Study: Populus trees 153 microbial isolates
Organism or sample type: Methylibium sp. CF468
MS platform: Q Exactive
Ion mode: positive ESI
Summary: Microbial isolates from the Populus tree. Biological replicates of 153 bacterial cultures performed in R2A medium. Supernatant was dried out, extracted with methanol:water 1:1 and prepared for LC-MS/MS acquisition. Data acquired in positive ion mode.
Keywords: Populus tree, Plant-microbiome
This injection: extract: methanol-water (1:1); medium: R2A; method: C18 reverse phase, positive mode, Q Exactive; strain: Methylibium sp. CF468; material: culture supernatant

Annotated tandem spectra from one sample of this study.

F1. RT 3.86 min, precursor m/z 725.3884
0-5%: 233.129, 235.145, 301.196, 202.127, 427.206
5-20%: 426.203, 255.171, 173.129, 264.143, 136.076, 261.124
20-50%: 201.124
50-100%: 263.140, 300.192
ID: Likely formula C37H52N6O9 ([M+H]+, ion C37H53N6O9+). (p = 0.98).
Candidates for C37H52N6O9 [M+H]+, with the chance of each: 0.10 CC(C)CC(NC(=O)C(N)CO)C(=O)NC(C(=O)NC(Cc1ccc(O)cc1)C(=O)N1CCCC1C(=O)NC(Cc1ccccc1)C(=O)O)C(C)C (in silico) | 0.90 something else
Peaks: 136.076 C8H10NO+ | 173.129 C8H17N2O2+ | 201.124 C9H17N2O3+ | 233.129 C13H17N2O2+ | 235.145 C13H19N2O2+ | 255.171 C13H23N2O3+ | 261.124 C14H17N2O3+ | 263.140 C14H19N2O3+ | 300.192 C14H26N3O4+ | 426.203 C23H28N3O5+

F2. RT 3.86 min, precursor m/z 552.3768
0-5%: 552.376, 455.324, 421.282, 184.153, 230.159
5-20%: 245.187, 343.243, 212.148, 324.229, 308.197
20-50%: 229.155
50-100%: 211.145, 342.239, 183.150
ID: Likely formula C28H49N5O6 ([M+H]+, ion C28H50N5O6+). (p = 1.00).
Candidates for C28H49N5O6 [M+H]+, with the chance of each: 0.10 CCC(C)C(N)C(=O)N1CCCC1C(=O)NC(C(=O)N1CCCC1C(=O)NC(C(=O)O)C(C)CC)C(C)CC (in silico) | 0.04 CC(C)CC(NC(=O)C(CC(C)C)NC(=O)C1CCCN1C(=O)C(CC(C)C)NC(=O)C1CCCN1)C(=O)O | 0.86 something else
Peaks: 183.150 C10H19N2O+ | 211.145 C11H19N2O2+ | 229.155 C11H21N2O3+ | 245.187 C12H25N2O3+ | 308.197 C16H26N3O3+ | 324.229 C17H30N3O3+ | 342.239 C17H32N3O4+ | 455.324 C23H43N4O5+ (loss of C5H7NO) | 552.376 C28H50N5O6+ precursor

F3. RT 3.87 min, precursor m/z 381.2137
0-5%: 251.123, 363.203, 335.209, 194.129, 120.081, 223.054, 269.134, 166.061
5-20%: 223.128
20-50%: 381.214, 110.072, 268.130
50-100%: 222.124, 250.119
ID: Likely formula C18H28N4O5 ([M+H]+, ion C18H29N4O5+). (p = 0.99).
Peaks: 110.072 C5H8N3+ | 222.124 C11H16N3O2+ (loss of C7H13NO3) | 250.119 C12H16N3O3+ (loss of C6H13NO2) | 268.130 C12H18N3O4+ (loss of C6H11NO) | 363.203 C18H27N4O4+ (loss of H2O) | 381.214 C18H29N4O5+ precursor

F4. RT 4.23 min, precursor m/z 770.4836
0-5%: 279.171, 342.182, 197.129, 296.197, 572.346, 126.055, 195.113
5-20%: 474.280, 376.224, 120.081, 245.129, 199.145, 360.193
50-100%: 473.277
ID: Likely formula C40H63N7O8 ([M+H]+, ion C40H64N7O8+). Likely class: Polypeptides. (p = 0.96).
Candidates for C40H63N7O8 [M+H]+, with the chance of each: 0.15 CC(C)CC(NC(=O)C(Cc1ccccc1)NC(=O)C1CCCN1C(=O)C1CCCN1C(=O)C(NC(=O)C(NC(=O)C(N)C(C)C)C(C)C)C(C)C)C(=O)O (in silico) | 0.85 something else
Peaks: 199.145 C10H19N2O2+ | 245.129 C14H17N2O2+ | 279.171 C15H23N2O3+ | 473.277 C25H37N4O5+

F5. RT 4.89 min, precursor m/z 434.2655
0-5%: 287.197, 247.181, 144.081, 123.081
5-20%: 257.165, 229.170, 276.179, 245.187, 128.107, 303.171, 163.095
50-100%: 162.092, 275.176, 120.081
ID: Likely formula C23H35N3O5 ([M+H]+, ion C23H36N3O5+). (p = 0.99).
Peaks: 128.107 C7H14NO+ | 162.092 C10H12NO+ | 229.170 C15H21N2+ | 245.187 C12H25N2O3+ (loss of C11H11NO2) | 257.165 C16H21N2O+ (loss of C7H15NO4) | 275.176 C16H23N2O2+ (loss of C7H13NO3) | 303.171 C17H23N2O3+ (loss of C6H13NO2)

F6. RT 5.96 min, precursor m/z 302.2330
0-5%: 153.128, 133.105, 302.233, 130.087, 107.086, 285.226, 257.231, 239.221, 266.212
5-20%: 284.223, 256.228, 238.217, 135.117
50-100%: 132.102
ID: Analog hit: 3-hydroxydecanoyl alanine | CCCCCCCC(O)CC(=O)NC(C)C(=O)O | [M+H]+ | delta +42.0470 | +C3H6. 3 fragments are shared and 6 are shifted. Ion C16H32NO4+, neutral C16H31NO4. Reads as C3H6 more (longer chain). The link is tentative.
Peaks: 107.086 C8H11+ (loss of C8H21NO4) | 130.087 C6H12NO2+ (loss of C10H20O2) | 132.102 C6H14NO2+ (loss of C10H18O2) | 135.117 C10H15+ (loss of C6H17NO4) | 153.128 C10H17O+ (loss of C6H15NO3) | 238.217 C15H28NO+ (loss of CH2O2 + H2O) | 256.228 C15H30NO2+ (loss of CH2O2) | 284.223 C16H30NO3+ (loss of H2O) | 302.233 C16H32NO4+ precursor

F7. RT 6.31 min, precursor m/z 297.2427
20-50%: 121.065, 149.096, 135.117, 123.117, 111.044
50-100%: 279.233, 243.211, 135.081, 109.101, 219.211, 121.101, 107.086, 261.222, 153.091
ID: The ion is C18H33O3+. (p = 1.00).
Peaks: 107.086 C8H11+ (loss of C10H22O3) | 109.101 C8H13+ (loss of C10H20O3) | 111.044 C6H7O2+ (loss of C12H26O) | 121.065 C8H9O+ (loss of C10H24O2) | 121.101 C9H13+ (loss of C9H20O3) | 123.117 C9H15+ (loss of C9H18O3) | 135.081 C9H11O+ (loss of C9H22O2) | 135.117 C10H15+ (loss of C8H18O3) | 149.096 C10H13O+ (loss of C8H20O2) | 153.091 C9H13O2+ (loss of C9H20O) | 219.211 C16H27+ (loss of C2H6O3) | 243.211 C18H27+ (loss of 3 H2O) | 261.222 C18H29O+ (loss of 2 H2O) | 279.233 C18H31O2+ (loss of H2O)

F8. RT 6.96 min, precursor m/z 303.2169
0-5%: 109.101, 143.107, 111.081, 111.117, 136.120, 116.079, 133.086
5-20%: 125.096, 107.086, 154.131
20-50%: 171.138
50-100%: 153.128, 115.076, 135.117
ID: Likely formula C16H30O5 ([M+H]+, ion C16H31O5+). (p = 0.99).
Candidates for C16H30O5 [M+H]+, with the chance of each: 0.13 3-(3-hydroxydecanoyloxy)hexanoic acid, CCCCCCCC(O)CC(=O)OC(CCC)CC(=O)O | 0.05 3-(3-hydroxyhexanoyloxy)decanoic acid, CCCCCCCC(CC(=O)O)OC(=O)CC(O)CCC | 0.82 something else
Peaks: 107.086 C8H11+ (loss of C8H20O5) | 109.101 C8H13+ (loss of C8H18O5) | 115.076 C6H11O2+ (loss of C10H20O3) | 125.096 C8H13O+ (loss of C8H18O4) | 135.117 C10H15+ (loss of C6H16O5) | 143.107 C8H15O2+ (loss of C8H16O3) | 153.128 C10H17O+ (loss of C6H14O4) | 171.138 C10H19O2+ (loss of C6H12O3)

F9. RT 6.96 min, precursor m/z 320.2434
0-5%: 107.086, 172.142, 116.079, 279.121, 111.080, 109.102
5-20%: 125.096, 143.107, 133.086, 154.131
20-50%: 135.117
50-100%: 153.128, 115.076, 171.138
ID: Likely formula C16H30O5 ([M+NH4]+, ion C16H34NO5+). (p = 0.98).
Candidates for C16H30O5 [M+NH4]+, with the chance of each: 0.18 3-(3-hydroxydecanoyloxy)hexanoic acid, CCCCCCCC(O)CC(=O)OC(CCC)CC(=O)O | 0.10 3-(3-hydroxyhexanoyloxy)decanoic acid, CCCCCCCC(CC(=O)O)OC(=O)CC(O)CCC | 0.03 CC(CCCCCCCC(=O)O)OC1CCC(O)C(C)O1 (in silico) | 0.69 something else
Peaks: 107.086 C8H11+ | 115.076 C6H11O2+ | 125.096 C8H13O+ (loss of C8H21NO4) | 133.086 C6H13O3+ (loss of C10H21NO2) | 135.117 C10H15+ (loss of C6H19NO5) | 143.107 C8H15O2+ (loss of C8H19NO3) | 153.128 C10H17O+ (loss of C6H17NO4) | 171.138 C10H19O2+ (loss of C6H15NO3)

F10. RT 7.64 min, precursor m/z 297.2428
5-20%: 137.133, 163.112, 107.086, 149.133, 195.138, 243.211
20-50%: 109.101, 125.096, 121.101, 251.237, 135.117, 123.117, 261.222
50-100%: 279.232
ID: The ion is C18H33O3+. (p = 1.00).
Peaks: 107.086 C8H11+ (loss of C10H22O3) | 109.101 C8H13+ (loss of C10H20O3) | 121.101 C9H13+ (loss of C9H20O3) | 123.117 C9H15+ (loss of C9H18O3) | 125.096 C8H13O+ (loss of C10H20O2) | 135.117 C10H15+ (loss of C8H18O3) | 137.133 C10H17+ (loss of C8H16O3) | 149.133 C11H17+ (loss of C7H16O3) | 163.112 C11H15O+ (loss of C7H18O2) | 195.138 C12H19O2+ (loss of C6H14O) | 243.211 C18H27+ (loss of 3 H2O) | 251.237 C17H31O+ (loss of CH2O2) | 261.222 C18H29O+ (loss of 2 H2O) | 279.232 C18H31O2+ (loss of H2O)

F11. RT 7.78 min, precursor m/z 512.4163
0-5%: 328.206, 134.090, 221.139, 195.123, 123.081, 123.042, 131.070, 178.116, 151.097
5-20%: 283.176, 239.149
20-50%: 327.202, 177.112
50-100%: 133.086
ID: Likely formula C26H54O8 ([M+NH4]+, ion C26H58NO8+). (p = 0.96).
Candidates for C26H54O8 [M+NH4]+, with the chance of each: 0.38 Dodecylheptaglycol, CCCCCCCCCCCCOCCOCCOCCOCCOCCOCCOCCO | 0.04 CCCCCCCCCCC(C)OCCOCCOCCOCCOCCOCCOCCO (in silico) | 0.04 CCCCCCCC(CCCC)OCCOCCOCCOCCOCCOCCOCCO | 0.54 something else
Peaks: 133.086 C6H13O3+ | 177.112 C8H17O4+ | 239.149 C10H23O6+ | 283.176 C12H27O7+ | 327.202 C14H31O8+ (loss of C12H27N)

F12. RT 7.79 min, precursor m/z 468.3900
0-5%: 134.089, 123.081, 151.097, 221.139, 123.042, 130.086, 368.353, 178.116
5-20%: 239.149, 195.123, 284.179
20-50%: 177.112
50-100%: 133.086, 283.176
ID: Likely formula C24H50O7 ([M+NH4]+, ion C24H54NO7+). (p = 0.96).
Candidates for C24H50O7 [M+NH4]+, with the chance of each: 0.30 Hexaethylene glycol monododecyl ether, CCCCCCCCCCCCOCCOCCOCCOCCOCCOCCO | 0.07 CCCCCCCCCCC(C)OCCOCCOCCOCCOCCOCCO (in silico) | 0.07 CC(C)CC(C)CC(CC(C)C)OCCOCCOCCOCCOCCOCCO | 0.56 something else
Peaks: 195.123 C8H19O5+ | 239.149 C10H23O6+ | 283.176 C12H27O7+ (loss of C12H27N)
